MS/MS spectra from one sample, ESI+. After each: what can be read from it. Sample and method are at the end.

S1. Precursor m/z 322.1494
322.149/0.37 <precursor>,307.084/0.81,304.139/0.82 <C13H22NO7+ (loss of H2O)>,294.096/0.27,286.128/0.53 <C13H20NO6+ (loss of 2 H2O)>,276.144/0.28 <C12H22NO6+ (loss of CH2O2)>,258.133/1.00 <C12H20NO5+ (loss of CH2O2 + H2O)>,240.123/0.32 <C12H18NO4+ (loss of CH6O4)>,210.112/0.09 <C11H16NO3+>,164.107/0.15 <C10H14NO+>,128.107/0.20 <C7H14NO+>,113.060/0.11 <C6H9O2+>,111.044/0.22 <C6H7O2+>,98.097/0.11 <C6H12N+>,88.040/0.10 <C3H6NO2+>,87.032/0.08,86.097/0.28 <C5H12N+>,81.034/0.22 <C5H5O+>.
Result: C13H24NO8+; most likely C13H23NO8 as [M+H]+. No structure assigned. Likely class: Carboxylic acids and derivatives. Energy setting: 27.5.

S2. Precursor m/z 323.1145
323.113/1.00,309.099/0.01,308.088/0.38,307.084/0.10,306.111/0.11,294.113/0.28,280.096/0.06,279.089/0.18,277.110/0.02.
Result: No annotation. Energy setting: 27.5.

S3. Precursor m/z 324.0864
324.086/1.00 <precursor>,309.100/0.03,309.059/0.07,308.091/0.03,306.075/0.05 <C18H12NO4+ (loss of H2O)>,296.128/0.03,296.091/0.12 <C17H14NO4+ (loss of CO)>,282.077/0.02 <C16H12NO4+ (loss of C2H2O)>,281.104/0.11,281.069/0.03 <C16H11NO4+•>,278.081/0.03 <C17H12NO3+ (loss of CH2O2)>,205.070/0.05,162.055/0.02 <C9H8NO2+>,127.039/0.04 <C6H7O3+>,109.029/0.01 <C6H5O2+>,97.029/0.01 <C5H5O2+>,85.029/0.04 <C4H5O2+>,69.034/0.02 <C4H5O+>.
Result: Ion formula C18H14NO5+; adduct and structure open. Energy setting: 27.5.

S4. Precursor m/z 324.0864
324.086/1.00 <precursor>,309.100/0.03,309.059/0.07,308.091/0.03,306.075/0.05 <C18H12NO4+ (loss of H2O)>,296.128/0.03,296.091/0.12 <C17H14NO4+ (loss of CO)>,282.077/0.02 <C16H12NO4+ (loss of C2H2O)>,281.104/0.11,281.069/0.03 <C16H11NO4+•>,278.081/0.03 <C17H12NO3+ (loss of CH2O2)>,205.070/0.05,162.055/0.02 <C9H8NO2+>,127.039/0.04 <C6H7O3+>,109.029/0.01 <C6H5O2+>,97.029/0.01 <C5H5O2+>,85.029/0.04 <C4H5O2+>,69.034/0.02 <C4H5O+>.
Result: Ion formula C18H14NO5+; adduct and structure open. Energy setting: 27.5.

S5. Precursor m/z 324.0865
324.086/0.41 <precursor>,309.099/0.21,308.092/0.15,296.092/0.03,294.076/0.03,292.100/0.02,280.097/0.04 <C17H14NO3+ (loss of CO2)>,218.045/0.07 <C11H8NO4+>,190.050/1.00 <C10H8NO3+>,172.039/0.07 <C10H6NO2+>,154.123/0.05.
Result: C18H14NO5+; most likely C18H13NO5 as [M+H]+. No structure assigned. Energy setting: 27.5.

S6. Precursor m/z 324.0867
324.087/1.00 <precursor>,309.097/0.02,309.063/0.15 <C17H11NO5+•>,308.092/0.02,308.054/0.02 <C17H10NO5+ (loss of CH4)>,296.092/0.18 <C17H14NO4+ (loss of CO)>,295.084/0.02,294.076/0.39 <C17H12NO4+ (loss of CH2O)>,292.060/0.10 <C17H10NO4+ (loss of CH4O)>,281.068/0.24 <C16H11NO4+•>,280.061/0.03 <C16H10NO4+ (loss of C2H4O)>,279.053/0.03,266.081/0.39 <C16H12NO3+ (loss of C2H2O2)>,264.066/0.02 <C16H10NO3+ (loss of C2H4O2)>,251.058/0.05 <C15H9NO3+•>,240.064/0.04,238.086/0.03 <C15H12NO2+ (loss of C3H2O3)>,81.071/0.03.
Result: C18H14NO5+; most likely C18H13NO5 as [M+H]+. No structure assigned. Energy setting: 27.5.

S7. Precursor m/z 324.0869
324.086/1.00 <precursor>,322.070/0.09,309.098/0.08,308.091/0.10,296.092/0.75 <C17H14NO4+ (loss of CO)>,294.076/0.01,281.068/0.05,280.096/0.04 <C17H14NO3+ (loss of CO2)>,278.081/0.04 <C17H12NO3+ (loss of CH2O2)>,268.097/0.05 <C16H14NO3+ (loss of C2O2)>,250.087/0.02.
Result: Tentative composition C18H14NO5+. Energy setting: 27.5.

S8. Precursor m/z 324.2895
324.290/0.77 <precursor>,309.098/0.17,308.092/0.18,307.263/1.00 <C20H35O2+ (loss of NH3)>,167.143/0.16 <C11H19O+>,121.101/0.38 <C9H13+>,109.102/0.18 <C8H13+>,107.086/0.21 <C8H11+>,97.102/0.17 <C7H13+>,95.086/0.52 <C7H11+>,93.070/0.27 <C7H9+>,83.086/0.37 <C6H11+>,81.071/0.63 <C6H9+>,79.055/0.24 <C6H7+>,69.071/0.35 <C5H9+>,67.055/0.40 <C5H7+>,62.061/0.21,55.055/0.18 <C4H7+>.
Result: Ion formula C20H38NO2+; adduct and structure open. Energy setting: 27.5.

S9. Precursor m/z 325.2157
325.217/1.00 <precursor>,307.189/0.12,293.190/0.28 <C21H25O+ (loss of CH4O)>,289.180/0.11,235.148/0.10 <C18H19+ (loss of C4H10O2)>,183.117/0.11 <C14H15+>,157.101/0.12 <C12H13+>,151.112/0.10 <C10H15O+>,137.096/0.12 <C9H13O+>,133.101/0.21 <C10H13+>,123.081/0.39 <C8H11O+>,109.101/0.23 <C8H13+>,107.086/0.20 <C8H11+>,105.071/0.19 <C8H9+>,93.070/0.11 <C7H9+>,91.055/0.14 <C7H7+>,81.070/0.12 <C6H9+>,67.055/0.12 <C5H7+>.
Result: Ion formula C22H29O2+; adduct and structure open. Energy setting: 27.5.

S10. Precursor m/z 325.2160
325.216/0.83 <precursor>,308.267/0.15,293.190/1.00 <C21H25O+ (loss of CH4O)>,251.143/0.28 <C18H19O+ (loss of C4H10O)>,249.164/0.15 <C19H21+ (loss of C3H8O2)>,235.148/0.19 <C18H19+ (loss of C4H10O2)>,209.132/0.14 <C16H17+>,207.117/0.15 <C16H15+>,183.117/0.15 <C14H15+>,159.117/0.23 <C12H15+>,157.101/0.22 <C12H13+>,145.101/0.17 <C11H13+>,143.086/0.15 <C11H11+>,107.086/0.16 <C8H11+>,105.070/0.17 <C8H9+>,95.086/0.19 <C7H11+>,93.071/0.14 <C7H9+>,81.071/0.25 <C6H9+>.
Result: Ion formula C22H29O2+; adduct and structure open. Energy setting: 27.5.

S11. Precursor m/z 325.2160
325.218/1.00 <precursor>,307.190/0.55,293.190/0.74 <C21H25O+ (loss of CH4O)>,289.180/0.73,157.101/0.53 <C12H13+>,135.081/0.48 <C9H11O+>,133.101/0.88 <C10H13+>,131.086/0.47 <C10H11+>,119.086/0.52 <C9H11+>,109.102/0.56 <C8H13+>,107.086/0.47 <C8H11+>,105.070/0.71 <C8H9+>,97.065/0.94 <C6H9O+>,95.086/0.49 <C7H11+>,93.070/0.67 <C7H9+>,91.055/0.65 <C7H7+>,81.071/0.68 <C6H9+>,67.055/0.64 <C5H7+>.
Result: Ion formula C22H29O2+; adduct and structure open. Energy setting: 27.5.

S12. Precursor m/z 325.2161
325.216/0.85 <precursor>,293.190/1.00 <C21H25O+ (loss of CH4O)>,278.167/0.25 <C20H22O+•>,251.180/0.19 <C19H23+ (loss of C3H6O2)>,251.143/0.25 <C18H19O+ (loss of C4H10O)>,250.171/0.14 <C19H22+•>,249.164/0.20 <C19H21+ (loss of C3H8O2)>,235.148/0.25 <C18H19+ (loss of C4H10O2)>,207.117/0.12 <C16H15+>,195.117/0.14 <C15H15+>,193.101/0.12 <C15H13+>,183.117/0.12 <C14H15+>,157.101/0.18 <C12H13+>,145.101/0.12 <C11H13+>,143.086/0.14 <C11H11+>,107.086/0.17 <C8H11+>,105.070/0.16 <C8H9+>,93.070/0.13 <C7H9+>.
Result: Ion formula C22H29O2+; adduct and structure open. Energy setting: 27.5.

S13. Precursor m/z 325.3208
325.322/0.12 <precursor>,308.294/0.04,284.295/1.00 <C18H38NO+ (loss of C2H3N)>,102.092/0.05 <C5H12NO+>,95.086/0.02,88.076/0.07 <C4H10NO+>,71.086/0.02,69.071/0.02,57.071/0.04 <C4H9+>.
Result: Tentative composition C20H41N2O+. Energy setting: 27.5.

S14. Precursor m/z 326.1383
326.139/0.82 <precursor>,311.115/1.00 <C18H17NO4+•>,283.120/0.02,282.113/0.03,266.117/0.05 <C17H16NO2+ (loss of C2H4O2)>,265.110/0.13 <C17H15NO2+•>,252.102/0.05 <C16H14NO2+ (loss of C3H6O2)>.
Result: Ion formula C19H20NO4+; adduct and structure open. Energy setting: 27.5.

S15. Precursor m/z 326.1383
326.139/0.82 <precursor>,311.115/1.00 <C18H17NO4+•>,283.120/0.02,282.113/0.03,266.117/0.05 <C17H16NO2+ (loss of C2H4O2)>,265.110/0.13 <C17H15NO2+•>,252.102/0.05 <C16H14NO2+ (loss of C3H6O2)>.
Result: Ion formula C19H20NO4+; adduct and structure open. Energy setting: 27.5.

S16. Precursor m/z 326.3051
326.305/0.95 <precursor>,308.296/0.31 <C20H38NO+ (loss of H2O)>,291.268/0.33 <C20H35O+ (loss of H2O + NH3)>,133.101/0.21 <C10H13+>,123.117/0.22 <C9H15+>,121.101/0.22 <C9H13+>,111.117/0.29 <C8H15+>,109.102/0.44 <C8H13+>,97.102/0.69 <C7H13+>,95.086/0.79 <C7H11+>,93.071/0.19 <C7H9+>,83.086/0.85 <C6H11+>,81.071/0.73 <C6H9+>,71.086/0.41 <C5H11+>,69.071/1.00 <C5H9+>,67.055/0.34 <C5H7+>,57.071/0.40 <C4H9+>,55.055/0.37 <C4H7+>.
Result: Ion formula C20H40NO2+; adduct and structure open. Energy setting: 27.5.

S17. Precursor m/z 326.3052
326.307/1.00 <precursor>,308.294/0.43 <C20H38NO+ (loss of H2O)>,291.268/0.35 <C20H35O+ (loss of H2O + NH3)>,123.117/0.23 <C9H15+>,121.101/0.28 <C9H13+>,119.086/0.25 <C9H11+>,111.117/0.24 <C8H15+>,109.102/0.48 <C8H13+>,97.102/0.79 <C7H13+>,95.086/0.75 <C7H11+>,85.102/0.26 <C6H13+>,83.086/0.83 <C6H11+>,81.071/0.84 <C6H9+>,71.087/0.39 <C5H11+>,69.071/0.98 <C5H9+>,67.055/0.50 <C5H7+>,57.071/0.63 <C4H9+>,55.055/0.45 <C4H7+>.
Result: Ion formula C20H40NO2+; adduct and structure open. Energy setting: 27.5.

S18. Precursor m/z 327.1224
327.123/1.00 <precursor>,312.099/0.13 <C18H16O5+•>,311.091/0.78 <C18H15O5+ (loss of CH4)>,309.206/0.02,294.089/0.18 <C18H14O4+•>,293.081/0.27 <C18H13O4+ (loss of CH6O)>,291.195/0.12,283.096/0.02,266.094/0.05,153.091/0.02,119.086/0.02,111.081/0.09 <C7H11O+>,95.086/0.02,93.070/0.02,81.070/0.02,55.055/0.02,55.019/0.05 <C3H3O+>.
Result: Ion formula C19H19O5+; adduct and structure open. Likely class: Flavonoids. Energy setting: 27.5.

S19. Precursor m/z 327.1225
327.123/1.00 <precursor>,312.133/0.02,312.099/0.30 <C18H16O5+•>,311.092/0.13 <C18H15O5+ (loss of CH4)>,297.076/0.35 <C17H13O5+ (loss of C2H6)>,294.089/0.19 <C18H14O4+•>,293.081/0.04 <C18H13O4+ (loss of CH6O)>,283.097/0.01,282.090/0.01,111.117/0.01,109.102/0.03 <C8H13+>,97.101/0.01,95.086/0.04 <C7H11+>,83.086/0.02 <C6H11+>,81.071/0.04 <C6H9+>,69.071/0.02 <C5H9+>,67.055/0.02 <C5H7+>,57.071/0.05 <C4H9+>.
Result: Ion formula C19H19O5+; adduct and structure open. Energy setting: 27.5.

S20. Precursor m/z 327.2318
327.232/1.00 <precursor>,295.206/0.76 <C21H27O+ (loss of CH4O)>,291.195/0.14,277.195/0.15 <C21H25+ (loss of CH6O2)>,237.165/0.21,225.164/0.14 <C17H21+>,211.148/0.21 <C16H19+>,195.116/0.18 <C15H15+>,171.117/0.18 <C13H15+>,157.101/0.31 <C12H13+>,143.086/0.18 <C11H11+>,137.060/0.14 <C8H9O2+>,123.081/0.16 <C8H11O+>,107.086/0.17 <C8H11+>,105.070/0.15 <C8H9+>,85.066/0.23 <C5H9O+>,81.071/0.20 <C6H9+>,67.055/0.14 <C5H7+>.
Result: Ion formula C22H31O2+; adduct and structure open. Likely class: Steroids and steroid derivatives. Energy setting: 27.5.

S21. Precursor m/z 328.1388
292.117/0.06 <C15H18NO5+ (loss of 2 H2O)>,265.085/0.10,230.102/0.18 <C10H16NO5+ (loss of C5H6O2)>,212.092/0.28 <C10H14NO4+>,194.081/0.53 <C10H12NO3+>,182.081/0.15 <C9H12NO3+>,138.091/0.20 <C8H12NO+>,127.039/0.08 <C6H7O3+>,126.055/0.10 <C6H8NO2+>,109.029/0.10 <C6H5O2+>,99.044/0.05 <C5H7O2+>,98.061/1.00 <C5H8NO+>,97.029/0.17 <C5H5O2+>,86.061/0.39 <C4H8NO+>,81.034/0.09 <C5H5O+>,70.066/0.08 <C4H8N+>,69.034/0.06 <C4H5O+>,58.066/0.06 <C3H8N+>.
Result: Ion formula C15H22NO7+; adduct and structure open. Energy setting: 27.5.

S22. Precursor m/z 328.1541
328.154/1.00 <precursor>,313.131/0.22 <C18H19NO4+•>,312.122/0.11 <C18H18NO4+ (loss of CH4)>,298.108/0.01,297.112/0.01 <C18H17O4+ (loss of CH5N)>,296.128/0.01,284.128/0.05 <C17H18NO3+ (loss of C2H4O)>,283.095/0.03 <C17H15O4+ (loss of C2H7N)>,268.072/0.01,267.124/0.01,266.117/0.01,265.086/0.02 <C17H13O3+ (loss of C2H9NO)>,249.113/0.01,58.066/0.06 <C3H8N+>.
Result: Ion formula C19H22NO4+; adduct and structure open. Energy setting: 27.5.

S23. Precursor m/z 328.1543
328.154/1.00 <precursor>,313.131/0.05 <C18H19NO4+•>,285.112/0.07 <C17H17O4+ (loss of C2H5N)>,267.101/0.05 <C17H15O3+ (loss of C2H7NO)>,265.087/0.04 <C17H13O3+ (loss of C2H9NO)>,253.086/0.17 <C16H13O3+ (loss of C3H9NO)>,251.070/0.04 <C16H11O3+ (loss of C3H11NO)>,235.075/0.09 <C16H11O2+ (loss of C3H11NO2)>,225.091/0.08 <C15H13O2+>,223.075/0.04 <C15H11O2+>,221.060/0.09,207.080/0.08 <C15H11O+>,195.081/0.03 <C14H11O+>,193.066/0.05 <C14H9O+>,192.102/0.03 <C11H14NO2+>,121.029/0.04 <C7H5O2+>,107.050/0.06 <C7H7O+>,58.066/0.43 <C3H8N+>.
Result: Ion formula C19H22NO4+; adduct and structure open. Energy setting: 27.5.

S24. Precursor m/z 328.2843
296.258/0.85 <C18H34NO2+ (loss of CH4O)>,279.232/0.46 <C18H31O2+ (loss of CH7NO)>,186.149/1.00 <C10H20NO2+>,170.154/0.12 <C10H20NO+>,169.122/0.15 <C10H17O2+>,154.123/0.27 <C9H16NO+>,137.096/0.44 <C9H13O+>,135.117/0.19 <C10H15+>,127.112/0.36 <C8H15O+>,119.086/0.22 <C9H11+>,109.102/0.43 <C8H13+>,95.086/0.36 <C7H11+>,93.071/0.15 <C7H9+>,81.071/0.23 <C6H9+>,71.050/0.29 <C4H7O+>,69.071/0.15 <C5H9+>,67.055/0.31 <C5H7+>,57.071/0.82 <C4H9+>.
Result: Ion formula C19H38NO3+; adduct and structure open. Energy setting: 27.5.

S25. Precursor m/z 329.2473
329.247/0.80 <precursor>,297.221/1.00 <C21H29O+ (loss of CH4O)>,279.211/0.28 <C21H27+ (loss of CH6O2)>,253.195/0.15 <C19H25+ (loss of C3H8O2)>,213.164/0.12 <C16H21+>,197.133/0.18 <C15H17+>,173.133/0.12 <C13H17+>,171.117/0.13 <C13H15+>,159.117/0.19 <C12H15+>,157.101/0.14 <C12H13+>,147.117/0.11 <C11H15+>,145.101/0.38 <C11H13+>,123.080/0.25 <C8H11O+>,121.102/0.10 <C9H13+>,119.086/0.11 <C9H11+>,107.086/0.11 <C8H11+>,93.070/0.18 <C7H9+>,85.065/0.11 <C5H9O+>.
Result: Ion formula C22H33O2+; adduct and structure open. Likely class: Steroids and steroid derivatives. Energy setting: 27.5.
Chance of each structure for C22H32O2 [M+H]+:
- 0.10 COC1CCC2(C)C(=CCC3C4=CCC(C(C)=O)C4(C)CCC32)C1
- 0.90 not listed

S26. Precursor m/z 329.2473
329.248/0.68 <precursor>,297.222/1.00 <C21H29O+ (loss of CH4O)>,279.210/0.15 <C21H27+ (loss of CH6O2)>,253.194/0.14 <C19H25+ (loss of C3H8O2)>,213.164/0.13 <C16H21+>,197.132/0.13 <C15H17+>,171.117/0.12 <C13H15+>,159.117/0.21 <C12H15+>,157.101/0.11 <C12H13+>,145.101/0.33 <C11H13+>,133.102/0.11 <C10H13+>,131.085/0.13 <C10H11+>,123.081/0.14 <C8H11O+>,119.086/0.11 <C9H11+>,107.086/0.19 <C8H11+>,105.070/0.11 <C8H9+>,93.070/0.17 <C7H9+>,85.065/0.13 <C5H9O+>.
Result: Ion formula C22H33O2+; adduct and structure open. Likely class: Steroids and steroid derivatives. Energy setting: 27.5.
Chance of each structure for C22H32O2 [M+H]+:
- 0.10 COC1CCC2(C)C(=CCC3C4=CCC(C(C)=O)C4(C)CCC32)C1
- 0.90 not listed

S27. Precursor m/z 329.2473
329.247/0.77 <precursor>,321.100/0.14,307.103/0.13,300.095/0.12,297.221/1.00 <C21H29O+ (loss of CH4O)>,279.210/0.17 <C21H27+ (loss of CH6O2)>,255.174/0.11 <C18H23O+ (loss of C4H10O)>,253.195/0.14 <C19H25+ (loss of C3H8O2)>,213.163/0.14 <C16H21+>,173.133/0.12 <C13H17+>,159.116/0.19 <C12H15+>,145.101/0.33 <C11H13+>,133.101/0.16 <C10H13+>,123.080/0.18 <C8H11O+>,107.086/0.15 <C8H11+>,93.070/0.15 <C7H9+>,85.065/0.13 <C5H9O+>,81.071/0.11 <C6H9+>.
Result: Ion formula C22H33O2+; adduct and structure open. Likely class: Steroids and steroid derivatives. Energy setting: 27.5.
Chance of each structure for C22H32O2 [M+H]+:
- 0.10 COC1CCC2(C)C(=CCC3C4=CCC(C(C)=O)C4(C)CCC32)C1
- 0.90 not listed

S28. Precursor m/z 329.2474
329.247/1.00 <precursor>,311.237/0.18 <C22H31O+ (loss of H2O)>,297.221/0.67 <C21H29O+ (loss of CH4O)>,279.210/0.28 <C21H27+ (loss of CH6O2)>,253.195/0.13 <C19H25+ (loss of C3H8O2)>,171.117/0.15 <C13H15+>,159.117/0.16 <C12H15+>,157.101/0.12 <C12H13+>,147.117/0.11 <C11H15+>,145.101/0.20 <C11H13+>,137.096/0.11 <C9H13O+>,133.101/0.12 <C10H13+>,123.081/0.26 <C8H11O+>,109.101/0.11 <C8H13+>,107.086/0.19 <C8H11+>,105.070/0.13 <C8H9+>,93.070/0.14 <C7H9+>,81.071/0.14 <C6H9+>.
Result: Ion formula C22H33O2+; adduct and structure open. Likely class: Steroids and steroid derivatives. Energy setting: 27.5.

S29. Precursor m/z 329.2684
311.257/0.47 <C19H35O3+ (loss of H2O)>,237.221/0.91 <C16H29O+ (loss of C3H8O3)>,219.211/0.75 <C16H27+>,149.133/0.27 <C11H17+>,135.117/0.76 <C10H15+>,121.102/1.00 <C9H13+>,107.086/0.42 <C8H11+>,97.102/0.37 <C7H13+>,97.065/0.26 <C6H9O+>,95.086/0.50 <C7H11+>,93.070/0.43 <C7H9+>,83.086/0.58 <C6H11+>,81.071/0.71 <C6H9+>,79.055/0.30 <C6H7+>,69.071/0.67 <C5H9+>,67.055/0.54 <C5H7+>,57.071/0.25 <C4H9+>,55.055/0.43 <C4H7+>.
Result: C19H37O4+; most likely C19H36O4 as [M+H]+. No structure assigned. Likely class: Glycerolipids. Energy setting: 27.5.

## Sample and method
Species named by the depositors: Coptis chinensis
Instrument: Q Exactive
Study: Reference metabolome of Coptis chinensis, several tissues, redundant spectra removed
